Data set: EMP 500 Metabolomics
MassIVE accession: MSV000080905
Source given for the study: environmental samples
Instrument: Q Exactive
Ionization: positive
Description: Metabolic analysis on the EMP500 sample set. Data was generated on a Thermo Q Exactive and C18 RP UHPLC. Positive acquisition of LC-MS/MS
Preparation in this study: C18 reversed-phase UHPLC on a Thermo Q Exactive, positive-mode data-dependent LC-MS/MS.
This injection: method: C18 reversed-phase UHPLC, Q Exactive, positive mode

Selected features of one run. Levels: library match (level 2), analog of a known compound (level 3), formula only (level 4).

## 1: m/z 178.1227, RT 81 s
56.9652  2.9
58.0656  23.9 = C3H8N+ (C8H8O lost)
73.0287  26.6
88.0217  13.5
91.0542  15.7 = C7H7+ (C4H9NO lost)
105.0698  2.3 = C8H9+ (C3H7NO lost)
113.9634  3.6
118.0863  7.1
119.0493  53.3 = C8H7O+ (C3H9N lost)
128.9505  2.7
129.9542  3.1
131.9742  2.5
132.9588  2.3
133.0644  3.1 = C9H9O+ (C2H7N lost)
146.9608  2.8
147.0441  2.5
155.9749  19.2
178.1223  100.0 = precursor
-> Ion formula C11H16NO+; adduct and structure open. (p = 1.00).
Ranked candidates for C11H16NO [M]+: trimethyl(phenacyl)azanium, C[N+](C)(C)CC(=O)c1ccccc1: 40% | (2-formylphenyl)methyl-trimethylazanium, C[N+](C)(C)Cc1ccccc1C=O: 14% | (3-formylphenyl)methyl-trimethylazanium, C[N+](C)(C)Cc1cccc(C=O)c1: 10% | (4-formylphenyl)methyl-trimethylazanium, C[N+](C)(C)Cc1ccc(C=O)cc1: 3% | something else: 33%

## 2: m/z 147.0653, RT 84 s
55.0548  8.3 = C4H7+ (C2H4O4 lost)
57.0340  12.5 = C3H5O+ (C3H6O3 lost)
61.0290  11.4 = C2H5O2+ (C4H6O2 lost)
69.0339  100.0 = C4H5O+ (C2H6O3 lost)
71.0495  17.8 = C4H7O+ (C2H4O3 lost)
83.0494  30.5 = C5H7O+ (CH2O2 + H2O lost)
84.9598  9.9
85.0286  40.6 = C4H5O2+ (C2H6O2 lost)
87.0443  11.7 = C4H7O2+ (C2H4O2 lost)
88.9527  23.7
97.0077  18.2
103.0391  39.1 = C4H7O3+ (C2H4O lost)
111.0441  15.3 = C6H7O2+ (2 H2O lost)
122.0194  9.8
123.9647  20.7
124.0151  59.6
142.0258  9.6
147.0654  78.1 = precursor
-> Ion formula C6H11O4+; adduct and structure open. May be an in-source fragment. (p = 1.00)

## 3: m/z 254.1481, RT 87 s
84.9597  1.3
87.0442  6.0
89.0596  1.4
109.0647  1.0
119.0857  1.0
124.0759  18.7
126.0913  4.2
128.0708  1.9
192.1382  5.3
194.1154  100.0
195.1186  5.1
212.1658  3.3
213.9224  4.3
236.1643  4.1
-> No annotation.

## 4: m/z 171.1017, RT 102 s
55.0548  50.3 = C4H7+ (C5H8O3 lost)
67.0546  5.0 = C5H7+ (C4H8O3 lost)
72.0448  14.9
83.0857  100.0 = C6H11+ (C3H4O3 lost)
88.9527  12.7
89.0711  19.2
89.9400  6.8
93.0702  6.3 = C7H9+ (C2H6O3 lost)
97.0650  36.4 = C6H9O+ (C3H6O2 lost)
100.1122  4.9
107.0856  20.3 = C8H11+ (CH2O2 + H2O lost)
107.9506  8.1
111.0806  8.0 = C7H11O+ (C2H4O2 lost)
125.0962  16.6 = C8H13O+ (CH2O2 lost)
125.9613  7.8
130.9666  18.7
139.0753  5.6 = C8H11O2+ (CH4O lost)
148.9773  43.7
-> Ion formula C9H15O3+; adduct and structure open. (p = 1.00)

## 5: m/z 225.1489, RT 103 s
71.0495  22.7 = C4H7O+ (C9H14O2 lost)
85.0286  18.7 = C4H5O2+ (C9H16O lost)
99.0442  100.0 = C5H7O2+ (C8H14O lost)
107.0857  33.0 = C8H11+ (C5H10O3 lost)
109.0650  29.3 = C7H9O+ (C6H12O2 lost)
121.1010  15.6 = C9H13+ (C4H8O3 lost)
123.0805  25.4 = C8H11O+ (C5H10O2 lost)
123.1169  27.5 = C9H15+ (C4H6O3 lost)
125.0600  13.4 = C7H9O2+ (C6H12O lost)
125.0961  11.8 = C8H13O+ (C5H8O2 lost)
149.0963  23.1 = C10H13O+ (C3H8O2 lost)
151.0753  14.6 = C9H11O2+ (C4H10O lost)
163.1122  29.0 = C11H15O+ (C2H6O2 lost)
165.1279  13.2 = C11H17O+ (C2H4O2 lost)
167.1070  36.4 = C10H15O2+ (C3H6O lost)
183.1383  41.2 = C11H19O2+ (C2H2O lost)
207.1386  11.8 = C13H19O2+ (H2O lost)
225.1469  32.6 = precursor
-> Ion formula C13H21O3+; adduct and structure open. (p = 1.00)

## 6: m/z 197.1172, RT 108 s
56.9654  8.0
57.0340  9.4 = C3H5O+ (C8H12O2 lost)
67.0546  9.4 = C5H7+ (C6H10O3 lost)
79.0544  10.3 = C6H7+ (C5H10O3 lost)
81.0701  100.0 = C6H9+ (C5H8O3 lost)
93.0700  5.2 = C7H9+ (C4H8O3 lost)
95.0492  14.8 = C6H7O+ (C5H10O2 lost)
95.0857  39.9 = C7H11+ (C4H6O3 lost)
107.0858  6.6 = C8H11+ (C3H6O3 lost)
109.0651  7.6 = C7H9O+ (C4H8O2 lost)
123.0806  12.0 = C8H11O+ (C3H6O2 lost)
133.1014  6.3 = C10H13+ (CH2O2 + H2O lost)
135.1169  5.4 = C10H15+ (CH2O3 lost)
137.0964  6.4 = C9H13O+ (C2H4O2 lost)
141.0546  7.0 = C7H9O3+ (C4H8 lost)
161.0960  10.0 = C11H13O+ (2 H2O lost)
179.1069  15.0 = C11H15O2+ (H2O lost)
197.1170  22.6 = precursor
-> Ion formula C11H17O3+; adduct and structure open. (p = 1.00)

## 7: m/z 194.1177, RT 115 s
56.9653  3.1
58.0656  18.1 = C3H8N+ (C8H8O2 lost)
81.0336  2.4 = C5H5O+ (C6H11NO lost)
81.0701  2.4 = C6H9+ (C5H7NO2 lost)
89.0599  6.4
93.0699  1.9
105.0702  3.0 = C8H9+ (C3H7NO2 lost)
107.0493  3.9 = C7H7O+ (C4H9NO lost)
107.0856  1.9
119.0858  1.9
120.0812  5.2 = C8H10N+ (C3H6O2 lost)
121.0648  3.1 = C8H9O+ (C3H7NO lost)
133.0650  2.9 = C9H9O+ (C2H7NO lost)
135.0442  52.4 = C8H7O2+ (C3H9N lost)
135.0803  5.0 = C9H11O+ (C2H5NO lost)
136.0478  2.1
170.9733  2.0
194.1178  100.0 = precursor
-> Ion formula C11H16NO2+; adduct and structure open. (p = 0.99)

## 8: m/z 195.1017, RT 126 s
58.0657  30.8
81.0337  28.5 = C5H5O+ (C6H10O2 lost)
89.0598  54.8
91.0543  15.8 = C7H7+ (C4H8O3 lost)
93.0699  22.8 = C7H9+ (C4H6O3 lost)
95.0491  16.8 = C6H7O+ (C5H8O2 lost)
107.0855  31.5 = C8H11+ (C3H4O3 lost)
113.9639  32.7
117.0698  17.4 = C9H9+ (C2H6O3 lost)
121.0651  18.5 = C8H9O+ (C3H6O2 lost)
131.0858  16.7 = C10H11+ (CH2O2 + H2O lost)
135.0443  94.4 = C8H7O2+ (C3H8O lost)
135.0805  80.5 = C9H11O+ (C2H4O2 lost)
136.0477  16.7
149.0964  23.3 = C10H13O+ (CH2O2 lost)
163.0756  100.0 = C10H11O2+ (CH4O lost)
177.0913  29.2 = C11H13O2+ (H2O lost)
195.1016  39.7 = precursor
-> Ion formula C11H15O3+; adduct and structure open. (p = 0.99)

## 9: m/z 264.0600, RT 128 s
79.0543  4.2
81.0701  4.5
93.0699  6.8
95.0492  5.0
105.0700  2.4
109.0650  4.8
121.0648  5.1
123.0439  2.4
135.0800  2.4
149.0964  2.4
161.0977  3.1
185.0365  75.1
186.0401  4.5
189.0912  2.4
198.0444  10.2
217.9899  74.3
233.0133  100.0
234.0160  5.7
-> Unknown.

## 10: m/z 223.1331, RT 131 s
57.0704  7.3 = C4H9+ (C9H10O3 lost)
73.0287  4.0 = C3H5O2+ (C10H14O lost)
79.0545  3.7
93.0700  4.8 = C7H9+ (C6H10O3 lost)
107.0856  6.3 = C8H11+ (C5H8O3 lost)
121.0646  3.6
121.1013  9.4 = C9H13+ (C4H6O3 lost)
125.0599  28.1 = C7H9O2+ (C6H10O lost)
135.1171  5.0 = C10H15+ (C3H4O3 lost)
137.0599  7.3 = C8H9O2+ (C5H10O lost)
145.1012  9.5 = C11H13+ (C2H6O3 lost)
163.1119  100.0 = C11H15O+ (C2H4O2 lost)
164.1155  6.1
165.0911  3.6
167.0705  66.1 = C9H11O3+ (C4H8 lost)
181.1224  3.7
205.1225  10.8 = C13H17O2+ (H2O lost)
223.1330  14.2 = precursor
-> Ion formula C13H19O3+; adduct and structure open. (p = 0.99)

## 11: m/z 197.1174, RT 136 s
71.0131  37.6
81.0338  16.6
91.0543  20.2 = C7H7+ (C4H10O3 lost)
93.0700  15.5 = C7H9+ (C4H8O3 lost)
95.0493  19.8 = C6H7O+ (C5H10O2 lost)
105.0701  14.4 = C8H9+ (C3H8O3 lost)
107.0857  41.8 = C8H11+ (C3H6O3 lost)
109.1013  73.2 = C8H13+ (C3H4O3 lost)
119.0857  21.2 = C9H11+ (C2H6O3 lost)
123.1168  12.8 = C9H15+ (C2H2O3 lost)
133.1013  40.3 = C10H13+ (CH2O2 + H2O lost)
135.1169  44.7 = C10H15+ (CH2O3 lost)
137.0964  24.2 = C9H13O+ (C2H4O2 lost)
151.1121  18.0 = C10H15O+ (CH2O2 lost)
155.1068  56.7
161.0963  24.7 = C11H13O+ (2 H2O lost)
179.1068  100.0 = C11H15O2+ (H2O lost)
197.1177  87.7 = precursor
-> Level 3: C11H16O3 | [M+H]+ | Loliolide or isomer | CC12CC(O)CC(C)(C)C1=CC(=O)O2

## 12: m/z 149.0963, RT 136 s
55.0184  19.7 = C3H3O+ (C7H10 lost)
56.9652  7.7
79.0545  23.2 = C6H7+ (C4H6O lost)
81.0700  5.3 = C6H9+ (C4H4O lost)
91.0543  8.9 = C7H7+ (C3H6O lost)
93.0700  48.7 = C7H9+ (C3H4O lost)
99.0034  9.0
105.0697  11.5 = C8H9+ (C2H4O lost)
107.0492  6.8 = C7H7O+ (C3H6 lost)
107.0856  11.6 = C8H11+ (C2H2O lost)
121.0650  7.1 = C8H9O+ (C2H4 lost)
121.1012  21.2 = C9H13+ (CO lost)
122.0193  35.2
125.9612  6.0
130.9667  6.3
131.0859  14.3 = C10H11+ (H2O lost)
132.0039  7.4
149.0964  100.0 = precursor
-> Ion formula C10H13O+; adduct and structure open. (p = 1.00).
Ranked candidates for C10H14O2 [M+H-H2O]+: 4-cyclohexa-1,5-dien-1-ylbutanoic acid, O=C(O)CCCC1=CCCC=C1: 4% | something else: 96%

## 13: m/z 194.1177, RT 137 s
56.9653  2.8
58.0656  16.2 = C3H8N+ (C8H8O2 lost)
79.0543  2.7 = C6H7+ (C5H9NO2 lost)
81.0337  2.8 = C5H5O+ (C6H11NO lost)
81.0699  2.8 = C6H9+ (C5H7NO2 lost)
89.0599  6.3
91.0543  2.7 = C7H7+ (C4H9NO2 lost)
93.0699  4.3 = C7H9+ (C4H7NO2 lost)
105.0699  3.1 = C8H9+ (C3H7NO2 lost)
107.0493  4.2 = C7H7O+ (C4H9NO lost)
107.0858  3.2 = C8H11+ (C3H5NO2 lost)
119.0858  2.6 = C9H11+ (C2H5NO2 lost)
133.1013  2.7 = C10H13+ (CH3NO2 lost)
135.0442  56.9 = C8H7O2+ (C3H9N lost)
135.0803  4.0 = C9H11O+ (C2H5NO lost)
135.1169  2.5 = C10H15+ (CHNO2 lost)
162.0545  3.1
194.1176  100.0 = precursor
-> Ion formula C11H16NO2+; adduct and structure open. (p = 0.99)

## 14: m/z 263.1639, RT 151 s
67.0546  29.6 = C5H7+ (C11H16O3 lost)
81.0700  29.8 = C6H9+ (C10H14O3 lost)
91.0544  25.7 = C7H7+ (C9H16O3 lost)
93.0699  41.7 = C7H9+ (C9H14O3 lost)
95.0493  51.6 = C6H7O+ (C10H16O2 lost)
107.0857  35.1 = C8H11+ (C8H12O3 lost)
109.0650  29.9 = C7H9O+ (C9H14O2 lost)
119.0856  29.4 = C9H11+ (C7H12O3 lost)
121.1009  25.4 = C9H13+ (C7H10O3 lost)
123.0444  40.1 = C7H7O2+ (C9H16O lost)
135.0805  30.3 = C9H11O+ (C7H12O2 lost)
143.0853  25.3 = C11H11+ (C5H12O3 lost)
149.0966  31.7 = C10H13O+ (C6H10O2 lost)
157.1017  28.6 = C12H13+ (C4H10O3 lost)
161.0965  25.6 = C11H13O+ (C5H10O2 lost)
227.1460  27.3
245.1535  40.2 = C16H21O2+ (H2O lost)
263.1648  100.0 = precursor
-> Ion formula C16H23O3+; adduct and structure open. (p = 1.00)

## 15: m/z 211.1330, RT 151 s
79.0545  36.2 = C6H7+ (C6H12O3 lost)
81.0337  100.0 = C5H5O+ (C7H14O2 lost)
81.0701  49.8 = C6H9+ (C6H10O3 lost)
83.0494  41.2 = C5H7O+ (C7H12O2 lost)
83.0857  42.3 = C6H11+ (C6H8O3 lost)
91.0543  71.6 = C7H7+ (C5H12O3 lost)
93.0700  35.6 = C7H9+ (C5H10O3 lost)
95.0492  62.3 = C6H7O+ (C6H12O2 lost)
97.0649  37.9 = C6H9O+ (C6H10O2 lost)
105.0700  49.6 = C8H9+ (C4H10O3 lost)
107.0856  55.9 = C8H11+ (C4H8O3 lost)
119.0857  43.7 = C9H11+ (C3H8O3 lost)
121.1013  33.1 = C9H13+ (C3H6O3 lost)
133.1013  83.3 = C10H13+ (C2H6O3 lost)
147.1172  42.9 = C11H15+ (CH2O2 + H2O lost)
175.1124  40.3 = C12H15O+ (2 H2O lost)
193.1225  82.9 = C12H17O2+ (H2O lost)
211.1322  33.7 = precursor
-> Ion formula C12H19O3+; adduct and structure open. (p = 1.00)

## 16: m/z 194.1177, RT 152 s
56.9653  3.4
58.0656  16.8 = C3H8N+ (C8H8O2 lost)
79.0544  2.6 = C6H7+ (C5H9NO2 lost)
81.0338  4.4 = C5H5O+ (C6H11NO lost)
81.0702  3.1 = C6H9+ (C5H7NO2 lost)
89.0598  5.4
91.0544  3.9 = C7H7+ (C4H9NO2 lost)
93.0700  3.6 = C7H9+ (C4H7NO2 lost)
105.0702  3.4 = C8H9+ (C3H7NO2 lost)
107.0493  4.5 = C7H7O+ (C4H9NO lost)
107.0857  2.9 = C8H11+ (C3H5NO2 lost)
119.0858  2.7 = C9H11+ (C2H5NO2 lost)
121.1013  3.0 = C9H13+ (C2H3NO2 lost)
133.0648  2.5 = C9H9O+ (C2H7NO lost)
133.1009  3.5 = C10H13+ (CH3NO2 lost)
135.0442  55.6 = C8H7O2+ (C3H9N lost)
135.0805  2.5 = C9H11O+ (C2H5NO lost)
194.1177  100.0 = precursor
-> Ion formula C11H16NO2+; adduct and structure open. (p = 1.00).
Ranked candidates for C11H16NO2 [M]+: (4-carboxyphenyl)methyl-trimethylazanium, C[N+](C)(C)Cc1ccc(C(=O)O)cc1: 30% | something else: 70%

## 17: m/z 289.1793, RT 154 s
57.0703  7.8 = C4H9+
109.0648  17.4 = C7H9O+ (C11H16O2 lost)
131.0855  5.9 = C10H11+ (C8H14O3 lost)
137.0598  6.2 = C8H9O2+ (C10H16O lost)
145.1012  11.3 = C11H13+ (C7H12O3 lost)
147.0805  12.2 = C10H11O+ (C8H14O2 lost)
159.1169  8.1 = C12H15+ (C6H10O3 lost)
171.1168  5.8 = C13H15+ (C5H10O3 lost)
173.0961  12.4 = C12H13O+ (C6H12O2 lost)
191.1066  6.3 = C12H15O2+ (C6H10O lost)
203.1065  7.9 = C13H15O2+ (C5H10O lost)
211.1482  10.2 = C16H19+ (C2H6O3 lost)
215.1069  10.0 = C14H15O2+ (C4H10O lost)
229.1588  35.5 = C16H21O+ (C2H4O2 lost)
233.1173  73.9 = C14H17O3+ (C4H8 lost)
247.1690  5.9 = C16H23O2+ (C2H2O lost)
271.1689  16.0 = C18H23O2+ (H2O lost)
289.1794  100.0 = precursor
-> Ion formula C18H25O3+; adduct and structure open. (p = 0.99)

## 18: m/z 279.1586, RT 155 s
81.0700  27.5 = C6H9+ (C10H14O4 lost)
117.0698  28.3 = C9H9+ (C7H14O4 lost)
131.0855  29.2 = C10H11+ (C6H12O4 lost)
143.0856  34.8 = C11H11+ (C5H12O4 lost)
157.1015  64.8 = C12H13+ (C4H10O4 lost)
159.1167  25.0 = C12H15+ (C4H8O4 lost)
169.1013  80.0 = C13H13+ (C3H10O4 lost)
175.1121  25.4
183.1169  63.4 = C14H15+ (C2H8O4 lost)
185.0963  49.2 = C13H13O+ (C3H10O3 lost)
187.1120  31.1 = C13H15O+ (C3H8O3 lost)
201.1274  100.0 = C14H17O+ (C2H6O3 lost)
203.1068  49.8 = C13H15O2+ (C3H8O2 lost)
211.1118  58.9 = C15H15O+ (CH8O3 lost)
229.1223  71.5 = C15H17O2+ (CH6O2 lost)
243.1378  92.7 = C16H19O2+ (2 H2O lost)
261.1482  68.5 = C16H21O3+ (H2O lost)
279.1588  86.6 = precursor
-> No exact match. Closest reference: methyl 2-[4-ethenyl-2,6-dihydroxy-3-(3-hydroxyprop-1-en-2-yl)-4-methylcyclohexyl]prop-2-enoate, C=CC1(C)CC(O)C(C(=C)C(=O)OC)C(O)C1C(=C)CO ([M+H]+ 297.1697), shifted by -18.0106 (-H2O). That gives C16H23O4+. Treat the relationship as a lead only.

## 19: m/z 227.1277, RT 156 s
81.0337  25.6 = C5H5O+ (C7H14O3 lost)
81.0702  16.2 = C6H9+ (C6H10O4 lost)
85.0285  52.3 = C4H5O2+ (C8H14O2 lost)
93.0699  16.5 = C7H9+ (C5H10O4 lost)
107.0855  18.9 = C8H11+ (C4H8O4 lost)
117.0697  17.3 = C9H9+ (C3H10O4 lost)
121.1012  17.5 = C9H13+ (C3H6O4 lost)
131.0856  39.9 = C10H11+ (C2H8O4 lost)
135.0808  17.3 = C9H11O+ (C3H8O3 lost)
149.0962  34.4 = C10H13O+ (C2H6O3 lost)
153.0911  15.5 = C9H13O2+ (C3H6O2 lost)
159.0804  22.8 = C11H11O+ (CH8O3 lost)
163.1114  16.4 = C11H15O+ (CH2O2 + H2O lost)
167.1069  26.4 = C10H15O2+ (C2H4O2 lost)
177.0911  72.1 = C11H13O2+ (CH6O2 lost)
181.1224  20.7 = C11H17O2+ (CH2O2 lost)
195.1015  16.3 = C11H15O3+ (CH4O lost)
209.1173  100.0 = C12H17O3+ (H2O lost)
-> Ion C12H19O4+, likely [M+H]+ of C12H18O4; structure open. (p = 0.84)

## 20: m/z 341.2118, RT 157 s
81.0700  9.6 = C6H9+
93.0699  21.2 = C7H9+
95.0492  28.6 = C6H7O+
105.0699  33.8 = C8H9+
107.0855  8.6 = C8H11+
119.0855  13.7 = C9H11+
121.0648  12.8 = C8H9O+
133.0648  11.0 = C9H9O+
133.1012  27.3 = C10H13+
143.0857  8.1 = C11H11+ (C11H18O3 lost)
145.1013  8.8 = C11H13+ (C11H16O3 lost)
147.0805  8.0 = C10H11O+ (C12H18O2 lost)
151.0754  12.4 = C9H11O2+ (C13H18O lost)
157.1012  9.7 = C12H13+ (C10H16O3 lost)
159.1168  7.9 = C12H15+ (C10H14O3 lost)
161.0962  25.1 = C11H13O+ (C11H16O2 lost)
165.0910  10.1 = C10H13O2+ (C12H16O lost)
341.2115  100.0 = precursor
-> Ion formula C22H29O3+; adduct and structure open. (p = 1.00)

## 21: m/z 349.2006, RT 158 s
79.0543  17.3 = C6H7+
81.0700  30.0 = C6H9+
83.0493  19.9 = C5H7O+
93.0700  24.4 = C7H9+
95.0491  17.4 = C6H7O+
95.0855  22.7 = C7H11+
107.0491  20.4 = C7H7O+
107.0855  17.8 = C8H11+
109.0649  42.8 = C7H9O+
109.1012  33.6 = C8H13+
119.0853  17.7 = C9H11+
123.0804  17.6 = C8H11O+
131.0855  16.4 = C10H11+
147.0805  16.6 = C10H11O+
149.0961  17.9 = C10H13O+
161.0962  18.9 = C11H13O+ (C9H16O4 lost)
331.1881  18.9
349.2000  100.0 = precursor
-> Ion formula C20H29O5+; adduct and structure open. (p = 0.99)

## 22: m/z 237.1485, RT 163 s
81.0701  4.6 = C6H9+ (C8H12O3 lost)
93.0699  5.3 = C7H9+ (C7H12O3 lost)
99.0441  6.3 = C5H7O2+ (C9H14O lost)
107.0856  4.1 = C8H11+ (C6H10O3 lost)
109.0647  6.0 = C7H9O+ (C7H12O2 lost)
119.0856  3.4 = C9H11+ (C5H10O3 lost)
121.0649  5.4 = C8H9O+ (C6H12O2 lost)
131.0857  4.6 = C10H11+ (C4H10O3 lost)
133.1013  3.8 = C10H13+ (C4H8O3 lost)
135.0806  5.8 = C9H11O+ (C5H10O2 lost)
137.0598  6.0 = C8H9O2+ (C6H12O lost)
159.1170  28.8 = C12H15+ (C2H6O3 lost)
161.0959  3.4 = C11H13O+ (C3H8O2 lost)
163.0754  8.9 = C10H11O2+ (C4H10O lost)
177.1275  8.5 = C12H17O+ (C2H4O2 lost)
181.0860  16.1 = C10H13O3+ (C4H8 lost)
219.1382  8.7 = C14H19O2+ (H2O lost)
237.1487  100.0 = precursor
-> Ion C14H21O3+, likely [M+H]+ of C14H20O3; structure open. (p = 0.90)

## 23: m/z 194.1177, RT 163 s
58.0656  17.4 = C3H8N+ (C8H8O2 lost)
79.0543  2.3 = C6H7+ (C5H9NO2 lost)
81.0337  3.7 = C5H5O+ (C6H11NO lost)
81.0702  3.0 = C6H9+ (C5H7NO2 lost)
89.0599  5.3
91.0541  3.2 = C7H7+ (C4H9NO2 lost)
93.0700  3.2 = C7H9+ (C4H7NO2 lost)
105.0698  3.0 = C8H9+ (C3H7NO2 lost)
107.0492  3.6 = C7H7O+ (C4H9NO lost)
107.0857  3.1 = C8H11+ (C3H5NO2 lost)
117.0697  2.5 = C9H9+ (C2H7NO2 lost)
119.0856  2.8 = C9H11+ (C2H5NO2 lost)
131.0857  3.6 = C10H11+ (CH5NO2 lost)
133.1013  2.8 = C10H13+ (CH3NO2 lost)
135.0441  53.5 = C8H7O2+ (C3H9N lost)
135.0800  3.3 = C9H11O+ (C2H5NO lost)
149.0959  8.0 = C10H13O+ (CH3NO lost)
194.1176  100.0 = precursor
-> Ion formula C11H16NO2+; adduct and structure open. (p = 0.99)

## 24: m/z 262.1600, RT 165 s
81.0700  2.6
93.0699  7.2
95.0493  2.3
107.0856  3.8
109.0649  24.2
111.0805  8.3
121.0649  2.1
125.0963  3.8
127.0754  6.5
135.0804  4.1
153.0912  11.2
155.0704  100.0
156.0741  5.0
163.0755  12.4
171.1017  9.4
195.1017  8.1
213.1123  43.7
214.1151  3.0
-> Unknown.

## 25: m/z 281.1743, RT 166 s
67.0546  21.3 = C5H7+
69.0702  19.1 = C5H9+
71.0495  14.1 = C4H7O+
79.0545  17.7 = C6H7+
81.0701  45.2 = C6H9+
93.0700  28.4 = C7H9+ (C9H16O4 lost)
95.0856  100.0 = C7H11+ (C9H14O4 lost)
97.0650  15.1 = C6H9O+ (C10H16O3 lost)
105.0700  13.6 = C8H9+ (C8H16O4 lost)
107.0856  15.4 = C8H11+ (C8H14O4 lost)
111.0807  16.2 = C7H11O+ (C9H14O3 lost)
123.0805  71.2 = C8H11O+ (C8H14O3 lost)
135.0806  14.6 = C9H11O+ (C7H14O3 lost)
137.0964  18.6 = C9H13O+ (C7H12O3 lost)
143.0707  15.4 = C7H11O3+ (C9H14O lost)
245.1533  17.0 = C16H21O2+ (2 H2O lost)
263.1643  25.0 = C16H23O3+ (H2O lost)
281.1737  23.4 = precursor
-> Ion formula C16H25O4+; adduct and structure open. (p = 1.00)

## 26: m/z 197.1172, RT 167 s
60.0561  3.2
67.0546  3.8
69.0702  5.2 = C5H9+ (C6H8O3 lost)
71.0494  2.5
81.0701  2.0
83.0857  1.1
91.0542  1.4
95.0856  1.3
109.1013  100.0 = C8H13+ (C3H4O3 lost)
110.1046  3.3
113.9637  1.0
119.0855  1.4
127.1118  19.7 = C8H15O+ (C3H2O2 lost)
133.1013  1.9
137.0961  1.6
179.1069  2.1
197.1174  2.3 = precursor
-> Ion formula C11H17O3+; adduct and structure open. (p = 0.98)

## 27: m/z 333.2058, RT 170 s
59.0496  38.7 = C3H7O+
67.0545  17.4 = C5H7+
79.0544  16.5 = C6H7+
81.0700  32.6 = C6H9+
91.0543  17.2 = C7H7+
93.0699  20.6 = C7H9+
95.0855  18.9 = C7H11+
105.0700  19.3 = C8H9+
107.0856  20.6 = C8H11+
109.0648  26.2 = C7H9O+
109.1012  28.6 = C8H13+
117.0698  17.3 = C9H9+
119.0855  23.9 = C9H11+
131.0855  20.2 = C10H11+
135.0806  17.4 = C9H11O+ (C11H18O3 lost)
145.1013  18.3 = C11H13+ (C9H16O4 lost)
315.1951  22.7 = C20H27O3+ (H2O lost)
333.2050  100.0 = precursor
-> Ion formula C20H29O4+; adduct and structure open. (p = 1.00)

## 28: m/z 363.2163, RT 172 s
67.0546  45.1 = C5H7+
69.0338  59.8 = C4H5O+
79.0544  49.9 = C6H7+
81.0700  80.4 = C6H9+
93.0700  61.7 = C7H9+
95.0856  74.1 = C7H11+
101.0597  45.6 = C5H9O2+
107.0855  47.9 = C8H11+
109.0649  66.2 = C7H9O+
109.1013  61.1 = C8H13+
119.0856  43.2 = C9H11+
121.0650  49.1 = C8H9O+
123.0805  45.1 = C8H11O+
135.0804  53.5 = C9H11O+
147.0805  83.4 = C10H11O+
161.0962  80.1 = C11H13O+
165.0911  47.4 = C10H13O2+ (C11H18O3 lost)
363.2166  100.0 = precursor
-> Ion C21H31O5+, likely [M+H]+ of C21H30O5; structure open. (p = 0.84)

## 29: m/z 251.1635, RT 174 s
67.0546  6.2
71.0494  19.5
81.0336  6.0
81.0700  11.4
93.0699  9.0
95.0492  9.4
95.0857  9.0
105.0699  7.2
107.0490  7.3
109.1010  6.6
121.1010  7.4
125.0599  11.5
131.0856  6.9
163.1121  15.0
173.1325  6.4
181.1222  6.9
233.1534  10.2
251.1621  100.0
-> Unassigned.
